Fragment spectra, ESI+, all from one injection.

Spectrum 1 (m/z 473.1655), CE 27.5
- 149.0597=100% <C9H9O2+>
- 121.0650=80% <C8H9O+>
- 167.0703=70% <C9H11O3+>
- 93.0704=38% <C7H9+>
- 91.0547=22% <C7H7+>
- 69.0342=20% <C4H5O+>
- 97.0288=18% <C5H5O2+>
- 81.0341=17% <C5H5O+>
- 85.0290=17% <C4H5O2+>
- 95.0496=15% <C6H7O+>
Result: Ion formula C21H29O12+; adduct and structure open. Estimated probability 1.00.

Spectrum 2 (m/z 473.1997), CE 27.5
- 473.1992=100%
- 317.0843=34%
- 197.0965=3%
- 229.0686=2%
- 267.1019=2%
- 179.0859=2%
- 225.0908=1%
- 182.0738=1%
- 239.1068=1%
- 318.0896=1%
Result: No confident match or formula.

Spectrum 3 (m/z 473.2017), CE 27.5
- 123.0806=100% <C8H11O+>
- 85.0290=35% <C4H5O2+>
- 207.1378=33% <C13H19O2+>
- 225.1483=27% <C13H21O3+>
- 127.0390=25% <C6H7O3+>
- 69.0343=17% <C4H5O+>
- 87.0083=15% <C3H3O3+>
- 81.0341=14% <C5H5O+>
- 149.0959=13% <C10H13O+>
- 109.0287=13% <C6H5O2+>
Result: Ion formula C22H33O11+; adduct and structure open. Estimated probability 0.99.

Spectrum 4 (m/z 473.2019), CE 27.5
- 85.0290=100% <C4H5O2+>
- 123.1170=74% <C9H15+>
- 207.1378=69% <C13H19O2+>
- 225.1484=58% <C13H21O3+>
- 127.0391=28% <C6H7O3+>
- 81.0342=25% <C5H5O+>
- 69.0342=21% <C4H5O+>
- 81.0705=19% <C6H9+>
- 109.0291=15% <C6H5O2+>
- 97.0289=14% <C5H5O2+>
Result: Ion C22H33O11+, likely [M+H]+ of C22H32O11; structure open. Estimated probability 0.93.

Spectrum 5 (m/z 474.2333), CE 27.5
- 133.1013=100% <C10H13+>
- 191.1430=86% <C13H19O+>
- 121.1013=33% <C9H13+>
- 173.1326=24% <C13H17+>
- 147.1168=19% <C11H15+>
- 71.0499=17% <C4H7O+>
- 107.0860=17% <C8H11+>
- 149.1325=16% <C11H17+>
- 97.0653=16% <C6H9O+>
- 105.0703=15% <C8H9+>
Result: Ion C22H36NO10+, likely [M+NH4]+ of C22H32O10; structure open. Estimated probability 0.98.

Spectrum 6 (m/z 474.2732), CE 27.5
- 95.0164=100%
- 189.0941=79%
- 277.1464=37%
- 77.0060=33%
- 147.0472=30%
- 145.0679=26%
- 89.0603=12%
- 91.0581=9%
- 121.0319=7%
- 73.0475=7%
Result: Unassigned.

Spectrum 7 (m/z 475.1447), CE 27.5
- 181.0494=100% <C9H9O4+>
- 73.0291=23% <C3H5O2+>
- 343.1023=11% <C15H19O9+>
- 57.0344=10% <C3H5O+>
- 69.0342=6% <C4H5O+>
- 85.0290=5% <C4H5O2+>
- 171.0653=3%
- 115.0393=3%
- 61.0293=3%
- 140.0467=3%
Result: Ion formula C20H27O13+; adduct and structure open. Estimated probability 0.96.

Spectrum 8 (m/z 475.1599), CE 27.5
- 227.1065=100% <C15H15O2+>
- 475.1593=10% <C24H27O10+ precursor>
- 199.1116=8% <C14H15O+>
- 225.0910=8% <C15H13O2+>
- 212.0832=5%
- 166.0778=5%
- 184.0884=5%
- 228.1096=4%
- 185.0962=3%
- 145.0648=3%
Result: Ion formula probably C24H27O10+. Estimated probability 0.80.

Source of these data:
Organism listed for the study: Leonurus japonicus
Instrument: Q Exactive
Dataset: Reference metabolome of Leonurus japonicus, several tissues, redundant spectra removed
